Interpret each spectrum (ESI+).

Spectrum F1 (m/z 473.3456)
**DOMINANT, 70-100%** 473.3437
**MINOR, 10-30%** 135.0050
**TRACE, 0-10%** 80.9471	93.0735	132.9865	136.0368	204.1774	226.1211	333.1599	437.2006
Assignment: No annotation. It comes off at 17.7 min.

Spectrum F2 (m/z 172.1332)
**DOMINANT, 70-100%** 67.0539 [C5H7+]	109.1012 [C8H13+ (CH5NO2 lost)]
**MAJOR, 30-70%** 95.0854 [C7H11+ (C2H7NO2 lost)]
**MINOR, 10-30%** 55.0541 [C4H7+]	57.0329 [C3H5O+]
**TRACE, 0-10%** 59.0478	77.0370	78.0461	81.0703 [C6H9+ (C3H9NO2 lost)]	144.0681
Assignment: Ion formula C9H18NO2+; adduct and structure open. (p = 1.00). It comes off at 17.9 min.

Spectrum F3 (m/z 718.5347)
**DOMINANT, 70-100%** 577.5163
**MAJOR, 30-70%** 578.5216
**MINOR, 10-30%** 57.0697 [C4H9+]	69.0693 [C5H9+]
**TRACE, 0-10%** 55.0538 [C4H7+]	71.0854 [C5H11+]	81.0693 [C6H9+]	83.0845	95.0855 [C7H11+]	282.2775
Assignment: [M+H]+ of PE 34:1, C39H76NO8P (rule-based lipid annotation). It comes off at 17.9 min.

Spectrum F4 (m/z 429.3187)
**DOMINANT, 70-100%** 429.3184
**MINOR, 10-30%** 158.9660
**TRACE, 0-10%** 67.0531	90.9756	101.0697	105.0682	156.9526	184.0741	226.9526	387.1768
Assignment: Unassigned. It comes off at 18.0 min.

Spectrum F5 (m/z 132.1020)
**DOMINANT, 70-100%** 86.0963 [C5H12N+ (CH2O2 lost)]
**MINOR, 10-30%** 59.0502 [C3H7O+ (C3H7NO lost)]	62.9287	69.0704 [C5H9+ (CH5NO2 lost)]	73.0634	88.1106	106.0663
**TRACE, 0-10%** 104.0570
Assignment: C6H14NO2+; most likely C6H13NO2 as [M+H]+. No structure assigned. (p = 0.98). It comes off at 18.1 min.
Possible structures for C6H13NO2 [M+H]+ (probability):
Leucine, CC(C)CC(N)C(=O)O 0.35
Norleucine, CCCCC(N)C(=O)O 0.05
Isoleucine, CCC(C)C(N)C(=O)O 0.04
none of these 0.56

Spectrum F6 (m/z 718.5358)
**DOMINANT, 70-100%** 577.5186 [C37H69O4+]
**MAJOR, 30-70%** 578.5201
**MINOR, 10-30%** 69.0699 [C5H9+]	81.0695 [C6H9+]	95.0863 [C7H11+]
**TRACE, 0-10%** 55.0544 [C4H7+]	97.1005 [C7H13+]	282.2803 [C18H36NO+]	387.2876	579.5233
Assignment: phosphatidylethanolamine; PE 34:1; C39H76NO8P; [M+H]+. It comes off at 18.1 min.

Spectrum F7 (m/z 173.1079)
**DOMINANT, 70-100%** 173.1071 [C11H13N2+ precursor]
**MINOR, 10-30%** 67.0536 [C5H7+]	130.0660 [C9H8N+ (C2H5N lost)]
**TRACE, 0-10%** 77.0382 [C6H5+ (C5H8N2 lost)]	79.0499	86.0964	94.0767	109.1010	131.0615	171.0922
Assignment: Ion formula C11H13N2+; adduct and structure open. (p = 0.91). It comes off at 18.1 min.

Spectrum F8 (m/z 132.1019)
**DOMINANT, 70-100%** 86.0970 [C5H12N+ (CH2O2 lost)]
**MINOR, 10-30%** 69.0688	87.0927
**TRACE, 0-10%** 70.0753	85.0834	88.1109	90.0111
Assignment: C6H14NO2+; most likely C6H13NO2 as [M+H]+. No structure assigned. (p = 0.99). It comes off at 18.1 min.
Possible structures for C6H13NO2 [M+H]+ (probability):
Leucine, CC(C)CC(N)C(=O)O 0.35
Isoleucine, CCC(C)C(N)C(=O)O 0.07
none of these 0.58

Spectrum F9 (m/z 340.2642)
**DOMINANT, 70-100%** 172.0761 [C11H10NO+]	340.2641 [C23H34NO+ precursor]
**MAJOR, 30-70%** 159.0674 [C10H9NO+•]
**MINOR, 10-30%** 130.0654 [C9H8N+]
**TRACE, 0-10%** 120.0444 [C7H6NO+]	144.0478	158.0589	185.0832	186.0915 [C12H12NO+]	198.0912 [C13H12NO+]
Assignment: C23H34NO+; most likely C23H33NO as [M+H]+. No structure assigned. Likely class: Quinolines and derivatives. (p = 0.93). It comes off at 18.2 min.
Possible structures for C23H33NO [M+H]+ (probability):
CCCCC=CCCCCCCCCc1cc(=O)c2ccccc2[nH]1 (in silico) 0.14
none of these 0.86

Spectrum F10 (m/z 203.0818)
**DOMINANT, 70-100%** 185.0714 [C11H9N2O+ (H2O lost)]
**MINOR, 10-30%** 54.0360	77.0384 [C6H5+]	92.0506	102.0348 [C7H4N+]	125.9910	147.0551 [C8H7N2O+ (C3H4O lost)]	186.0756	203.0811 [C11H11N2O2+ precursor]
**TRACE, 0-10%** 142.0555
Assignment: C11H11N2O2+; most likely C11H10N2O2 as [M+H]+. No structure assigned. (p = 0.95). It comes off at 18.2 min.
Possible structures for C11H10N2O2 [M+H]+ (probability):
Vasicinone, O=c1c2ccccc2nc2n1CCC2O 0.39
none of these 0.61

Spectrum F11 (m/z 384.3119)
**DOMINANT, 70-100%** 120.0660 [C4H10NO3+]
**MAJOR, 30-70%** 56.0492 [C3H6N+]	74.0589	102.0551 [C4H8NO2+]
**MINOR, 10-30%** 69.0701 [C5H9+]	95.0871	121.0689
**TRACE, 0-10%** 55.0534 [C4H7+]	57.0348	191.0271
Assignment: Ion formula C22H42NO4+; adduct and structure open. Likely class: Carboxylic acids and derivatives. (p = 1.00). It comes off at 18.2 min.

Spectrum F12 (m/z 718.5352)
**DOMINANT, 70-100%** 577.5182 [C37H69O4+]
**MAJOR, 30-70%** 578.5205
**MINOR, 10-30%** 55.0549 [C4H7+]	57.0690 [C4H9+]	81.0694 [C6H9+]	95.0855 [C7H11+]	282.2781
**TRACE, 0-10%** 69.0695 [C5H9+]	97.1003	579.5276
Assignment: Fragments are those of a phosphatidylethanolamine. Mass fits PE 34:1, C39H76NO8P, as [M+H]+. It comes off at 18.3 min.

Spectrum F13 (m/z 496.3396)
**DOMINANT, 70-100%** 184.0739 [C5H15NO4P+]
**MAJOR, 30-70%** 125.0006 [C2H6O4P+]
**MINOR, 10-30%** 86.0965 [C5H12N+]
**TRACE, 0-10%** 60.0810 [C3H10N+]	77.0053	90.9767	104.1071 [C5H14NO+]	185.0770	185.1303	224.9434
Assignment: Fragments are those of a lysophosphatidylcholine. Mass fits LPC 16:0, C24H50NO7P, as [M+H]+. It comes off at 18.3 min.

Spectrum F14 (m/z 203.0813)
**DOMINANT, 70-100%** 185.0719 [C11H9N2O+ (H2O lost)]
**MAJOR, 30-70%** 203.0813 [C11H11N2O2+ precursor]
**MINOR, 10-30%** 105.0460	117.0571 [C8H7N+•]	140.0489 [C10H6N+ (CH5NO2 lost)]
**TRACE, 0-10%** 116.0623	128.0492 [C9H6N+ (C2H5NO2 lost)]	128.0629	130.0285	130.0631
Assignment: C11H10N2O2, [M+H]+: Vasicinone or an isomer (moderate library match). O=c1c2ccccc2nc2n1CCC2O. Class: Organoheterocyclic compounds / Diazanaphthalenes. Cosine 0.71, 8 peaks. It comes off at 18.4 min.

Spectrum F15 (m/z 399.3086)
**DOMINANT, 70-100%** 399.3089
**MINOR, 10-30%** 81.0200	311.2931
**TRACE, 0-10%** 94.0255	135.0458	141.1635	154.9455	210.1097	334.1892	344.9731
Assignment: Unknown. It comes off at 18.4 min.

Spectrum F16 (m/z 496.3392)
**DOMINANT, 70-100%** 184.0732 [C5H15NO4P+]
**MAJOR, 30-70%** 124.9995 [C2H6O4P+]
**MINOR, 10-30%** 86.0963 [C5H12N+]
**TRACE, 0-10%** 71.0736	89.0607	98.9836 [H4O4P+]	158.9624	166.0631	185.0745	226.9531
Assignment: lysophosphatidylcholine; LPC 16:0; C24H50NO7P; [M+H]+. It comes off at 18.4 min.

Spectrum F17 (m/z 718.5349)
**DOMINANT, 70-100%** 577.5176 [C37H69O4+]
**MAJOR, 30-70%** 578.5209
**MINOR, 10-30%** 85.1008 [C6H13+]	95.0861 [C7H11+]	239.2367 [C16H31O+]	313.2752 [C19H37O3+]
**TRACE, 0-10%** 55.0541 [C4H7+]	69.0686	83.0853 [C6H11+]	579.5245
Assignment: PE 34:1, C39H76NO8P, [M+H]+; phosphatidylethanolamine by its class-specific fragments. Sum composition; the individual chains are not resolved. It comes off at 18.5 min.

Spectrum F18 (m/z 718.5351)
**DOMINANT, 70-100%** 577.5165
**MAJOR, 30-70%** 578.5223
**MINOR, 10-30%** 57.0697 [C4H9+]	69.0707 [C5H9+]	83.0853 [C6H11+]	579.5252
**TRACE, 0-10%** 67.0528	81.0715	282.2774	576.5065
Assignment: PE 34:1, C39H76NO8P, [M+H]+; phosphatidylethanolamine by its class-specific fragments. It comes off at 18.5 min.

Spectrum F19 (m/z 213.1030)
**DOMINANT, 70-100%** 213.1023 [C13H13N2O+ precursor]
**MAJOR, 30-70%** 169.0762 [C11H9N2+ (C2H4O lost)]	170.0838 [C11H10N2+•]	198.0786 [C12H10N2O+•]
**MINOR, 10-30%** 171.0851
**TRACE, 0-10%** 88.0751	116.0478	127.0874	155.0578	167.0699
Assignment: Level 3: C13H12N2O | [M+H]+ | Harmine or isomer | COc1ccc2c(c1)[nH]c1c(C)nccc12. Belongs to Alkaloids and derivatives > Harmala alkaloids. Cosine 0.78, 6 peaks. It comes off at 18.5 min.

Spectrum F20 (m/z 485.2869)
**DOMINANT, 70-100%** 313.2737 [C19H37O3+]
**MAJOR, 30-70%** 98.9846 [H4O4P+]
**MINOR, 10-30%** 57.0695 [C4H9+]	71.0848 [C5H11+]	155.0101 [C3H8O5P+]	173.0216 [C3H10O6P+]	314.2812
**TRACE, 0-10%** 67.0540 [C5H7+]	95.0862 [C7H11+]	239.2340
Assignment: Lipid LPG 16:0 (C22H45O9P, [M+H]+); chains and positions are not fixed. (p = 0.90). It comes off at 18.7 min.

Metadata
Organism or sample type: Pseudomonas aeruginosa
Instrument: timsTOF Pro
Study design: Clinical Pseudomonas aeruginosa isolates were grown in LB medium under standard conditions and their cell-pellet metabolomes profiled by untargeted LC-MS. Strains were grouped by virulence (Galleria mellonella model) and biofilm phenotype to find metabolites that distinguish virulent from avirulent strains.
Run details: time: grown to OD600 about 2; method: reversed-phase C18 LC-MS, ESI positive, timsTOF Pro; extract: methanol; material: bacterial cell pellet; medium: LB medium; strain: isolate F2059
Study: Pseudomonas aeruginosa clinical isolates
